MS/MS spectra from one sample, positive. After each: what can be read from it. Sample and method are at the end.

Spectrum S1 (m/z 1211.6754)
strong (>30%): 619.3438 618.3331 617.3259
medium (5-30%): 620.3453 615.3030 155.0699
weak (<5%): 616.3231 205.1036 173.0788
No annotation. It comes off at 5.7 min.

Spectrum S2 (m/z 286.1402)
strong (>30%): 201.0535 [C12H9O3+ (C5H11N lost)] 143.0486 [C10H7O+] 135.0426 [C8H7O2+] 115.0526 [C9H7+]
medium (5-30%): 202.0563 173.0597 [C11H9O2+] 171.0432 [C11H7O2+] 159.0428 [C10H7O2+] 145.0636 [C10H9O+] 116.0600
weak (<5%): 215.1107 184.0732 [C12H10NO+] 161.0559 159.0195 155.0580 151.0985 144.0555 136.0430 119.0836 112.0762 [C6H10NO+]
The ion is C17H20NO3+. Class: Benzodioxoles. It comes off at 5.8 min.

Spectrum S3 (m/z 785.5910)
strong (>30%): 357.2751 [C24H37O2+]
medium (5-30%): 376.2940 375.2888 [C24H39O3+] 358.2791 340.2740 339.2636 [C24H35O+]
weak (<5%): 321.2557 221.1493 175.1438 161.1299
The ion is C48H81O8+. It comes off at 5.9 min.
Candidates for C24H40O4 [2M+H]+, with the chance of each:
  Deoxycholic acid, CC(CCC(=O)O)C1CCC2C3CCC4CC(O)CCC4(C)C3CC(O)C12C (30%)
  other (70%)

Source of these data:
The study covers: Homo sapiens, Bacteria
Mass spectrometer: Orbitrap Fusion
Study design: Fecal samples from patients with ulcerative colitis of varying endoscopic severity were profiled by metabolomics and TMT metaproteomics. The design compares severity groups (UC 1 to 5) based on clinical endoscopic scores.
Preparation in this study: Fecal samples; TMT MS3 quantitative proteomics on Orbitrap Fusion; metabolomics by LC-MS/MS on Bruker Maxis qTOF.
Project: UC Severity Multiomics MSV000082094
